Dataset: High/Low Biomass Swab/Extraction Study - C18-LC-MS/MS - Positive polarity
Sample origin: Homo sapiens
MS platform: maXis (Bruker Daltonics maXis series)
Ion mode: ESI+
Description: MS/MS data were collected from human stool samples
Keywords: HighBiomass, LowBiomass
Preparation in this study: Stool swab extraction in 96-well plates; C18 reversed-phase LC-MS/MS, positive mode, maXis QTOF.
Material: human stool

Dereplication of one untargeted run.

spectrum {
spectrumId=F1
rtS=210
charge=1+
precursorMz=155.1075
Mz 81.032 Int 3
Mz 81.070 Int 6 C6H9+ loss of C3H6O2
Mz 83.084 Int 11
Mz 85.064 Int 6 C5H9O+ loss of C4H6O
Mz 91.053 Int 7 C7H7+ loss of C2H8O2
Mz 93.068 Int 6
Mz 95.086 Int 7 C7H11+ loss of C2H4O2
Mz 97.999 Int 3
Mz 99.081 Int 6 C6H11O+ loss of C3H4O
Mz 100.993 Int 5
Mz 105.034 Int 29
Mz 109.102 Int 100 C8H13+ loss of CH2O2
Mz 110.008 Int 4
Mz 110.105 Int 8
Mz 119.086 Int 13 C9H11+ loss of 2 H2O
Mz 127.113 Int 4
Mz 132.961 Int 4
Mz 137.095 Int 9 C9H13O+ loss of H2O
Mz 137.137 Int 4
Mz 138.102 Int 5
Mz 140.052 Int 4
Mz 143.033 Int 4
Mz 145.017 Int 8
Mz 145.031 Int 4
Mz 145.064 Int 10
Mz 151.016 Int 3
Mz 152.047 Int 5
Mz 155.107 Int 21 C9H15O2+ precursor
}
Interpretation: Composition C9H15O2+; not identified further. (p = 0.99)

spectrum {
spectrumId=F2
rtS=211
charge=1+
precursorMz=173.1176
Mz 78.041 Int 4
Mz 83.085 Int 4
Mz 87.044 Int 4 C4H7O2+ loss of C5H10O
Mz 91.055 Int 4
Mz 93.070 Int 5 C7H9+ loss of C2H8O3
Mz 94.106 Int 4
Mz 95.085 Int 12 C7H11+ loss of C2H6O3
Mz 96.092 Int 4
Mz 101.062 Int 4
Mz 105.033 Int 4
Mz 109.100 Int 72 C8H13+ loss of CH2O2 + H2O
Mz 110.105 Int 11
Mz 111.081 Int 4
Mz 111.888 Int 4
Mz 112.086 Int 3
Mz 119.085 Int 8 C9H11+ loss of 3 H2O
Mz 120.088 Int 7
Mz 124.124 Int 4
Mz 126.103 Int 4
Mz 136.153 Int 4
Mz 137.094 Int 4
Mz 140.071 Int 4
Mz 143.078 Int 4
Mz 145.075 Int 4
Mz 155.108 Int 100 C9H15O2+ loss of H2O
Mz 156.109 Int 18
Mz 163.050 Int 4
Mz 173.117 Int 92 C9H17O3+ precursor
}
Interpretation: Likely formula C9H16O3 ([M+H]+, ion C9H17O3+). (p = 0.91)

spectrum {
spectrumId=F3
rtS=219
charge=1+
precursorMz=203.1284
Mz 93.072 Int 2
Mz 95.088 Int 2
Mz 97.065 Int 2 C6H9O+
Mz 97.100 Int 5 C7H13+
Mz 99.047 Int 2
Mz 105.033 Int 2 C7H5O+ loss of C3H14O3
Mz 107.085 Int 2 C8H11+ loss of C2H8O4
Mz 111.117 Int 3 C8H15+ loss of C2H4O4
Mz 121.101 Int 11 C9H13+ loss of CH6O4
Mz 139.111 Int 31 C9H15O+ loss of CH2O2 + H2O
Mz 139.141 Int 2
Mz 157.123 Int 4 C9H17O2+ loss of CH2O2
Mz 161.101 Int 2
Mz 163.076 Int 2
Mz 167.058 Int 2
Mz 167.108 Int 4 C10H15O2+ loss of 2 H2O
Mz 179.063 Int 2
Mz 179.104 Int 2
Mz 180.066 Int 3
Mz 184.098 Int 2
Mz 184.138 Int 2
Mz 185.088 Int 2
Mz 185.117 Int 39 C10H17O3+ loss of H2O
Mz 186.122 Int 4
Mz 187.118 Int 2
Mz 193.077 Int 2
Mz 196.139 Int 2
Mz 203.129 Int 100 C10H19O4+ precursor
}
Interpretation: Composition C10H19O4+; not identified further. Likely class: Fatty Acyls. (p = 1.00)

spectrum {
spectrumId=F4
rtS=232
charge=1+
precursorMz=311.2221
Mz 109.065 Int 18 C7H9O+
Mz 111.081 Int 19 C7H11O+
Mz 125.096 Int 18 C8H13O+
Mz 127.111 Int 18 C8H15O+
Mz 141.089 Int 18
Mz 141.127 Int 19 C9H17O+
Mz 143.111 Int 18
Mz 147.117 Int 18 C11H15+
Mz 151.112 Int 23 C10H15O+
Mz 155.108 Int 31 C9H15O2+
Mz 169.122 Int 19 C10H17O2+
Mz 175.149 Int 20 C13H19+
Mz 177.130 Int 19
Mz 189.129 Int 27
Mz 193.125 Int 18
Mz 193.159 Int 50 C13H21O+
Mz 194.159 Int 17
Mz 211.170 Int 100 C13H23O2+
Mz 212.173 Int 25
Mz 217.116 Int 17
Mz 217.160 Int 22 C15H21O+ loss of C3H10O3
Mz 275.201 Int 55 C18H27O2+ loss of 2 H2O
Mz 276.202 Int 25
Mz 293.210 Int 90 C18H29O3+ loss of H2O
Mz 294.215 Int 26
Mz 295.193 Int 19 C17H27O4+ loss of CH4
Mz 309.222 Int 42
Mz 311.221 Int 76 C18H31O4+ precursor
}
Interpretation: Composition C18H31O4+; not identified further. (p = 0.99)

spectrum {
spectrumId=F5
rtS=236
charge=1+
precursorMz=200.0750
Mz 91.054 Int 99 C7H7+
Mz 92.057 Int 10
Mz 97.100 Int 3
Mz 107.048 Int 5 C7H7O+ loss of C2H7NOS
Mz 107.128 Int 4
Mz 109.064 Int 9 C7H9O+ loss of C2H5NOS
Mz 119.060 Int 21
Mz 123.076 Int 3
Mz 125.096 Int 3
Mz 135.139 Int 4
Mz 148.118 Int 4
Mz 155.017 Int 100 C7H7O2S+ loss of C2H7N
Mz 155.080 Int 3
Mz 156.018 Int 15
Mz 157.013 Int 3
Mz 161.061 Int 4
Mz 167.110 Int 3
Mz 172.079 Int 4
Mz 178.073 Int 5
Mz 181.084 Int 3
Mz 181.134 Int 4
Mz 182.075 Int 3
Mz 182.158 Int 3
Mz 183.100 Int 3
Mz 183.147 Int 3
Mz 186.054 Int 4
Mz 188.107 Int 4
Mz 200.075 Int 92 C9H14NO2S+ precursor
}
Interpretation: Composition C9H14NO2S+; not identified further. (p = 1.00)

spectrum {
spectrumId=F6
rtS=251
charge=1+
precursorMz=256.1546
Mz 99.080 Int 2
Mz 105.034 Int 23 C7H5O+
Mz 106.037 Int 2
Mz 117.092 Int 4 C6H13O2+
Mz 149.058 Int 2
Mz 160.991 Int 9
Mz 163.076 Int 100 C10H11O2+ loss of C3H11NO2
Mz 164.079 Int 12
Mz 175.005 Int 2
Mz 179.003 Int 5
Mz 191.059 Int 2
Mz 197.014 Int 3
Mz 209.066 Int 2
Mz 215.022 Int 6
Mz 236.090 Int 2
Mz 239.129 Int 26 C13H19O4+ loss of NH3
Mz 240.132 Int 5
Mz 249.100 Int 2
}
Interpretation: Likely formula C13H18O4 ([M+NH4]+, ion C13H22NO4+). (p = 0.97).
Possible structures for C13H18O4 [M+NH4]+ (probability): 1-(2-hydroxypropoxy)propan-2-yl benzoate, CC(O)COCC(C)OC(=O)c1ccccc1, p=0.28; 1-(1-hydroxypropan-2-yloxy)propan-2-yl benzoate, CC(CO)OCC(C)OC(=O)c1ccccc1, p=0.09; 2-(2-hydroxypropoxy)propyl benzoate, CC(O)COC(C)COC(=O)c1ccccc1, p=0.07; 2-(1-hydroxypropan-2-yloxy)propyl benzoate, CC(CO)OC(C)COC(=O)c1ccccc1, p=0.03; other, p=0.53

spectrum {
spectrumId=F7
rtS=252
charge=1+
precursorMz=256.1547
Mz 105.034 Int 34 C7H5O+
Mz 117.091 Int 14 C6H13O2+
Mz 123.043 Int 2
Mz 160.991 Int 10
Mz 163.076 Int 100 C10H11O2+ loss of C3H11NO2
Mz 163.107 Int 2
Mz 164.079 Int 13
Mz 179.002 Int 9
Mz 197.013 Int 7
Mz 197.084 Int 3
Mz 215.024 Int 3
Mz 237.043 Int 3
Mz 239.128 Int 31 C13H19O4+ loss of NH3
Mz 240.132 Int 3
}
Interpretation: Likely formula C13H18O4 ([M+NH4]+, ion C13H22NO4+). Likely class: Benzene and substituted derivatives. (p = 0.98).
Possible structures for C13H18O4 [M+NH4]+ (probability): 1-(2-hydroxypropoxy)propan-2-yl benzoate, CC(O)COCC(C)OC(=O)c1ccccc1, p=0.28; 1-(1-hydroxypropan-2-yloxy)propan-2-yl benzoate, CC(CO)OCC(C)OC(=O)c1ccccc1, p=0.09; 2-(2-hydroxypropoxy)propyl benzoate, CC(O)COC(C)COC(=O)c1ccccc1, p=0.07; 2-(1-hydroxypropan-2-yloxy)propyl benzoate, CC(CO)OC(C)COC(=O)c1ccccc1, p=0.03; other, p=0.53

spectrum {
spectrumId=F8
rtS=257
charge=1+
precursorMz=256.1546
Mz 95.043 Int 3
Mz 105.035 Int 30 C7H5O+
Mz 106.037 Int 6
Mz 117.091 Int 22 C6H13O2+
Mz 118.095 Int 4
Mz 160.991 Int 7
Mz 163.076 Int 100 C10H11O2+ loss of C3H11NO2
Mz 163.160 Int 2
Mz 164.079 Int 16
Mz 165.076 Int 3
Mz 179.004 Int 5
Mz 197.011 Int 3
Mz 202.104 Int 2
Mz 206.086 Int 3
Mz 215.016 Int 3
Mz 236.098 Int 2
Mz 239.129 Int 42 C13H19O4+ loss of NH3
Mz 239.167 Int 2
Mz 239.182 Int 2
Mz 240.133 Int 3
Mz 244.127 Int 3
}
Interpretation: Likely formula C13H18O4 ([M+NH4]+, ion C13H22NO4+). (p = 0.97).
Possible structures for C13H18O4 [M+NH4]+ (probability): 1-(2-hydroxypropoxy)propan-2-yl benzoate, CC(O)COCC(C)OC(=O)c1ccccc1, p=0.28; 1-(1-hydroxypropan-2-yloxy)propan-2-yl benzoate, CC(CO)OCC(C)OC(=O)c1ccccc1, p=0.09; 2-(2-hydroxypropoxy)propyl benzoate, CC(O)COC(C)COC(=O)c1ccccc1, p=0.07; 2-(1-hydroxypropan-2-yloxy)propyl benzoate, CC(CO)OC(C)COC(=O)c1ccccc1, p=0.03; other, p=0.53

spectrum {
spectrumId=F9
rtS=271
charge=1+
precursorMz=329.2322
Mz 95.086 Int 15 C7H11+
Mz 99.081 Int 56 C6H11O+
Mz 119.087 Int 19 C9H11+
Mz 125.061 Int 16 C7H9O2+
Mz 133.099 Int 20
Mz 134.109 Int 17
Mz 137.099 Int 15
Mz 139.112 Int 18 C9H15O+
Mz 149.057 Int 38
Mz 155.106 Int 45 C9H15O2+
Mz 157.121 Int 48
Mz 158.127 Int 19
Mz 163.111 Int 19 C11H15O+
Mz 181.130 Int 16
Mz 189.110 Int 24
Mz 190.113 Int 15
Mz 193.125 Int 36
Mz 197.112 Int 16
Mz 207.109 Int 16
Mz 211.135 Int 67 C12H19O3+
Mz 263.227 Int 15
Mz 275.203 Int 30 C18H27O2+ loss of 3 H2O
Mz 277.216 Int 18
Mz 293.209 Int 100 C18H29O3+ loss of 2 H2O
Mz 294.214 Int 30
Mz 295.223 Int 32
Mz 311.221 Int 75 C18H31O4+ loss of H2O
Mz 312.228 Int 24
}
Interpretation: Likely formula C18H32O5 ([M+H]+, ion C18H33O5+). (p = 0.78)

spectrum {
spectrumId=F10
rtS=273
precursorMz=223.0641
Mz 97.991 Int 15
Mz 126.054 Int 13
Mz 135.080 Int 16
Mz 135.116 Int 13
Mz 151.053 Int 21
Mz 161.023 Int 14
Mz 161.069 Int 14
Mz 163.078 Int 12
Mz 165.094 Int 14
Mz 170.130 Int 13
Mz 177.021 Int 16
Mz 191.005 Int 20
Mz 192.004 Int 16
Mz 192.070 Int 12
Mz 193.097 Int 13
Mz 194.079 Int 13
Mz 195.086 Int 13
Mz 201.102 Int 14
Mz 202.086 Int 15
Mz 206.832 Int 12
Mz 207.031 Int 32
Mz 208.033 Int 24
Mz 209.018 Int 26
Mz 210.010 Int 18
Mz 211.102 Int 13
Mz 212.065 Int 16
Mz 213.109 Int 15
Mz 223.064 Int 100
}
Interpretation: Unassigned.

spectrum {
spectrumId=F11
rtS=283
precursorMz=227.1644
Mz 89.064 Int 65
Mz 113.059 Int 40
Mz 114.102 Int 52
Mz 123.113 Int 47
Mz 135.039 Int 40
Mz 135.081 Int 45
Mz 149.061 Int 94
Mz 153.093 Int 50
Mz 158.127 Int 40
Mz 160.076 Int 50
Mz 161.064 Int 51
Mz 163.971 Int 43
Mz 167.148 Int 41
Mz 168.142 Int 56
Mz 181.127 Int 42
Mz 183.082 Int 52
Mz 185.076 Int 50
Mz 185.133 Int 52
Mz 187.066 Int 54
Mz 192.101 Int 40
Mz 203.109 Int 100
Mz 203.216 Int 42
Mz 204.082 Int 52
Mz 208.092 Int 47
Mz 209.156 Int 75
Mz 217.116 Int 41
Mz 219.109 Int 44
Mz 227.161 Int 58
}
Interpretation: Unknown.

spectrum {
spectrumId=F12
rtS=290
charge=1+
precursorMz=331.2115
Mz 78.928 Int 10
Mz 97.101 Int 14 C7H13+
Mz 99.082 Int 12 C6H11O+
Mz 125.096 Int 54 C8H13O+
Mz 143.108 Int 26 C8H15O2+
Mz 145.116 Int 10
Mz 149.060 Int 67 C9H9O2+
Mz 150.070 Int 14
Mz 155.107 Int 18 C9H15O2+
Mz 157.128 Int 9
Mz 165.053 Int 24
Mz 171.101 Int 94 C9H15O3+
Mz 189.112 Int 100 C9H17O4+
Mz 190.117 Int 16
Mz 209.053 Int 13
Mz 229.088 Int 11
Mz 248.035 Int 9
Mz 267.135 Int 9
Mz 277.211 Int 12
Mz 279.196 Int 12
Mz 279.232 Int 19
Mz 293.214 Int 11
Mz 295.229 Int 14
Mz 297.203 Int 12
Mz 302.221 Int 10
Mz 313.201 Int 48 C17H29O5+ loss of H2O
Mz 313.238 Int 10
Mz 314.203 Int 23
}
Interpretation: Best ion formula, uncertain: C17H31O6+. (p = 0.81)

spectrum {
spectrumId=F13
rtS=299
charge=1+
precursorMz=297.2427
Mz 91.053 Int 8 C7H7+
Mz 95.087 Int 9 C7H11+
Mz 100.089 Int 10
Mz 109.101 Int 17 C8H13+
Mz 121.104 Int 16
Mz 125.093 Int 12
Mz 137.130 Int 21
Mz 139.114 Int 12
Mz 149.131 Int 11 C11H17+
Mz 157.086 Int 9 C8H13O3+
Mz 163.079 Int 20
Mz 168.108 Int 8
Mz 177.163 Int 10 C13H21+
Mz 180.087 Int 10
Mz 183.144 Int 8
Mz 190.113 Int 10
Mz 194.117 Int 8
Mz 203.015 Int 8
Mz 209.053 Int 10
Mz 224.176 Int 8
Mz 245.150 Int 8
Mz 261.222 Int 8 C18H29O+ loss of 2 H2O
Mz 273.161 Int 8
Mz 274.171 Int 11
Mz 279.199 Int 10
Mz 279.232 Int 100 C18H31O2+ loss of H2O
Mz 279.294 Int 8
Mz 280.234 Int 23
}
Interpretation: Composition C18H33O3+; not identified further. (p = 0.93)

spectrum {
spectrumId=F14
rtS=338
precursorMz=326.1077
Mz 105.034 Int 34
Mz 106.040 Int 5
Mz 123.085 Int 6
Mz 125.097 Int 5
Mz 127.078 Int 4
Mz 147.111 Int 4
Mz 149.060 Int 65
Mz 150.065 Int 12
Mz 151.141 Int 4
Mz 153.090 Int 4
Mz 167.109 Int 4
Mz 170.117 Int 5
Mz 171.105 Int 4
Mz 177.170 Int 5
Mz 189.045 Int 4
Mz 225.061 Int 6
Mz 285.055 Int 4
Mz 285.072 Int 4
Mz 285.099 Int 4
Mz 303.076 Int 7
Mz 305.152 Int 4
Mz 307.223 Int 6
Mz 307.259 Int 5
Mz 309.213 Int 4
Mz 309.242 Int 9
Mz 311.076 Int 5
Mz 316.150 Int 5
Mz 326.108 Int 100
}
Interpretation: Not annotated.

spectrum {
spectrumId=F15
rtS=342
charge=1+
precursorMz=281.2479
Mz 83.085 Int 46 C6H11+
Mz 85.063 Int 21
Mz 85.104 Int 18
Mz 95.085 Int 36 C7H11+
Mz 97.102 Int 51 C7H13+
Mz 98.107 Int 31
Mz 99.083 Int 21
Mz 109.101 Int 73 C8H13+
Mz 111.081 Int 43 C7H11O+
Mz 111.116 Int 23 C8H15+
Mz 119.085 Int 21 C9H11+
Mz 121.100 Int 23 C9H13+
Mz 123.120 Int 19
Mz 137.097 Int 42 C9H13O+
Mz 141.129 Int 28 C9H17O+
Mz 155.142 Int 77 C10H19O+
Mz 163.145 Int 19
Mz 167.174 Int 20
Mz 179.184 Int 19
Mz 189.165 Int 22
Mz 193.157 Int 23
Mz 207.182 Int 27
Mz 211.170 Int 22 C13H23O2+ loss of C5H10
Mz 225.187 Int 21 C14H25O2+ loss of C4H8
Mz 245.227 Int 45 C18H29+ loss of 2 H2O
Mz 263.237 Int 49 C18H31O+ loss of H2O
Mz 264.241 Int 19
Mz 281.249 Int 100 C18H33O2+ precursor
}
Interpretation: Composition C18H33O2+; not identified further. (p = 1.00)

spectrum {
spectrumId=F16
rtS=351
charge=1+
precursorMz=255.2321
Mz 85.099 Int 12
Mz 97.067 Int 17
Mz 97.102 Int 23 C7H13+
Mz 99.081 Int 12 C6H11O+
Mz 111.117 Int 12 C8H15+
Mz 115.114 Int 12
Mz 123.117 Int 14 C9H15+
Mz 125.095 Int 23 C8H13O+
Mz 135.116 Int 16 C10H15+
Mz 139.114 Int 11
Mz 143.106 Int 12 C8H15O2+
Mz 149.133 Int 11
Mz 153.128 Int 40 C10H17O+
Mz 157.121 Int 11
Mz 163.077 Int 42
Mz 163.147 Int 15
Mz 164.080 Int 17
Mz 167.146 Int 19
Mz 171.175 Int 13 C11H23O+ loss of C5H8O
Mz 172.097 Int 19
Mz 179.179 Int 12 C13H23+ loss of C3H8O2
Mz 199.169 Int 12 C12H23O2+ loss of C4H8
Mz 219.211 Int 48 C16H27+ loss of 2 H2O
Mz 220.212 Int 14
Mz 237.222 Int 100 C16H29O+ loss of H2O
Mz 238.227 Int 18
Mz 239.199 Int 13 C15H27O2+ loss of CH4
Mz 255.232 Int 51 C16H31O2+ precursor
}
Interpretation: Composition C16H31O2+; not identified further. (p = 0.99).
Possible structures for C16H30O2 [M+H]+ (probability): 5-hexadecanolide, CCCCCCCCCCCC1CCCC(=O)O1, p=0.10; other, p=0.90

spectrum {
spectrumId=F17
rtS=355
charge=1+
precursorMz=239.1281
Mz 92.021 Int 5
Mz 104.956 Int 5
Mz 105.034 Int 42 C7H5O+
Mz 117.089 Int 14
Mz 122.099 Int 5
Mz 123.045 Int 6 C7H7O2+
Mz 124.044 Int 5
Mz 125.065 Int 5
Mz 133.089 Int 5
Mz 157.121 Int 6 C9H17O2+ loss of C4H2O2
Mz 163.075 Int 100 C10H11O2+ loss of C3H8O2
Mz 163.108 Int 6
Mz 164.082 Int 6
Mz 173.021 Int 5
Mz 179.111 Int 9
Mz 194.156 Int 6
Mz 195.049 Int 5
Mz 196.100 Int 9
Mz 198.948 Int 7
Mz 206.109 Int 6
Mz 209.028 Int 6
Mz 215.029 Int 6
Mz 216.969 Int 6
Mz 217.118 Int 5
Mz 223.166 Int 5
Mz 228.117 Int 7
Mz 234.062 Int 5
Mz 239.125 Int 8 C13H19O4+ precursor
}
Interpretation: Likely formula C13H18O4 ([M+H]+, ion C13H19O4+). (p = 0.93).
Possible structures for C13H18O4 [M+H]+ (probability): 1-(2-hydroxypropoxy)propan-2-yl benzoate, CC(O)COCC(C)OC(=O)c1ccccc1, p=0.38; 1-(1-hydroxypropan-2-yloxy)propan-2-yl benzoate, CC(CO)OCC(C)OC(=O)c1ccccc1, p=0.12; other, p=0.50

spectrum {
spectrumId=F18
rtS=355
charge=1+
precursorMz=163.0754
Mz 91.059 Int 3
Mz 104.909 Int 4
Mz 105.034 Int 82 C7H5O+ loss of C3H6O
Mz 105.129 Int 4
Mz 106.036 Int 12
Mz 135.041 Int 4
Mz 139.983 Int 9
Mz 163.076 Int 100 C10H11O2+ precursor
}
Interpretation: Composition C10H11O2+; not identified further. (p = 1.00).
Possible structures for C10H10O2 [M+H]+ (probability): Allyl benzoate, C=CCOC(=O)c1ccccc1, p=0.29; Benzoylacetone, CC(=O)CC(=O)c1ccccc1, p=0.17; other, p=0.54

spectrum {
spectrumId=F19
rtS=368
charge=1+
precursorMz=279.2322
Mz 81.067 Int 17
Mz 94.079 Int 12
Mz 95.086 Int 52 C7H11+
Mz 97.101 Int 19 C7H13+
Mz 105.033 Int 16 C7H5O+
Mz 105.071 Int 11 C8H9+
Mz 107.084 Int 10 C8H11+
Mz 111.116 Int 10 C8H15+
Mz 117.074 Int 11
Mz 121.104 Int 11
Mz 123.080 Int 20 C8H11O+
Mz 123.118 Int 23 C9H15+
Mz 133.101 Int 11 C10H13+
Mz 137.133 Int 47 C10H17+
Mz 149.023 Int 12
Mz 151.145 Int 10
Mz 157.101 Int 10
Mz 179.141 Int 10
Mz 191.144 Int 11 C13H19O+ loss of C5H12O
Mz 209.152 Int 11
Mz 215.019 Int 10
Mz 219.210 Int 15 C16H27+ loss of C2H4O2
Mz 242.164 Int 11
Mz 243.210 Int 21 C18H27+ loss of 2 H2O
Mz 245.222 Int 25
Mz 261.225 Int 22
Mz 263.235 Int 13
Mz 279.234 Int 100 C18H31O2+ precursor
}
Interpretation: Composition C18H31O2+; not identified further. (p = 1.00)

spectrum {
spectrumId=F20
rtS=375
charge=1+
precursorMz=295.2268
Mz 85.067 Int 7
Mz 95.088 Int 7
Mz 96.054 Int 8
Mz 97.103 Int 8 C7H13+
Mz 105.069 Int 8 C8H9+
Mz 121.101 Int 12 C9H13+
Mz 123.120 Int 7
Mz 133.101 Int 11 C10H13+
Mz 134.098 Int 8
Mz 135.120 Int 8
Mz 149.098 Int 6
Mz 149.134 Int 6
Mz 150.843 Int 7
Mz 151.111 Int 12 C10H15O+
Mz 152.125 Int 7
Mz 179.143 Int 21 C12H19O+
Mz 179.168 Int 6
Mz 185.134 Int 8
Mz 207.141 Int 6
Mz 232.184 Int 6
Mz 259.208 Int 8 C18H27O+ loss of 2 H2O
Mz 261.209 Int 6
Mz 277.217 Int 100 C18H29O2+ loss of H2O
Mz 277.277 Int 8
Mz 278.219 Int 19
Mz 278.258 Int 7
Mz 279.221 Int 7
Mz 295.227 Int 11 C18H31O3+ precursor
}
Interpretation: Composition C18H31O3+; not identified further. (p = 1.00)

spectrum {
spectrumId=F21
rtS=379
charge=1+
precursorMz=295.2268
Mz 93.069 Int 9 C7H9+
Mz 95.050 Int 13 C6H7O+
Mz 99.065 Int 7
Mz 99.081 Int 12 C6H11O+
Mz 105.069 Int 13 C8H9+
Mz 109.099 Int 6
Mz 121.104 Int 7
Mz 125.094 Int 7
Mz 126.099 Int 6
Mz 130.083 Int 6
Mz 133.103 Int 16 C10H13+
Mz 137.137 Int 11
Mz 141.123 Int 7
Mz 151.112 Int 16 C10H15O+
Mz 157.124 Int 6 C9H17O2+
Mz 161.131 Int 9
Mz 165.129 Int 8 C11H17O+
Mz 177.132 Int 6
Mz 178.942 Int 8
Mz 179.140 Int 13
Mz 189.128 Int 10
Mz 232.213 Int 7
Mz 238.223 Int 6
Mz 249.224 Int 11
Mz 277.216 Int 100 C18H29O2+ loss of H2O
Mz 278.217 Int 24
Mz 279.222 Int 9
Mz 295.226 Int 23 C18H31O3+ precursor
}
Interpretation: Composition C18H31O3+; not identified further. (p = 0.99)

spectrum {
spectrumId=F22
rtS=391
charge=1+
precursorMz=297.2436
Mz 91.057 Int 3
Mz 93.073 Int 2
Mz 95.086 Int 5 C7H11+
Mz 97.102 Int 2
Mz 109.101 Int 6 C8H13+
Mz 121.101 Int 5 C9H13+
Mz 122.103 Int 3
Mz 123.116 Int 5 C9H15+
Mz 135.117 Int 4
Mz 137.100 Int 2
Mz 139.111 Int 3
Mz 141.128 Int 7 C9H17O+
Mz 149.135 Int 4
Mz 153.128 Int 4 C10H17O+
Mz 163.078 Int 2
Mz 163.149 Int 2
Mz 169.122 Int 6 C10H17O2+
Mz 169.160 Int 16 C11H21O+
Mz 179.149 Int 3
Mz 181.132 Int 3
Mz 183.139 Int 100 C11H19O2+
Mz 184.143 Int 10
Mz 251.238 Int 38 C17H31O+ loss of CH2O2
Mz 252.241 Int 8
Mz 261.219 Int 4
Mz 279.234 Int 31 C18H31O2+ loss of H2O
Mz 280.237 Int 9
Mz 297.243 Int 10 C18H33O3+ precursor
}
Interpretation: Composition C18H33O3+; not identified further. (p = 0.99)

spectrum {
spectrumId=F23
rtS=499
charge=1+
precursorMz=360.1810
Mz 100.992 Int 9
Mz 105.035 Int 32 C7H5O+
Mz 105.050 Int 7
Mz 105.070 Int 7 C8H9+
Mz 106.034 Int 7
Mz 120.084 Int 9
Mz 144.119 Int 11
Mz 163.075 Int 100 C10H11O2+
Mz 163.861 Int 3
Mz 164.079 Int 36
Mz 165.088 Int 14
Mz 196.171 Int 8 C12H22NO+
Mz 202.113 Int 7
Mz 211.065 Int 6
Mz 219.171 Int 8
Mz 238.122 Int 7 C16H16NO+
Mz 246.085 Int 6
Mz 253.105 Int 6 C13H17O5+
Mz 257.026 Int 7
Mz 261.113 Int 11 C15H17O4+ loss of C5H9NO
Mz 316.219 Int 8
Mz 320.262 Int 8
Mz 341.319 Int 5
Mz 341.345 Int 5
Mz 343.151 Int 7
Mz 358.203 Int 4
Mz 358.326 Int 7
}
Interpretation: Composition C20H26NO5+; not identified further. (p = 0.91)
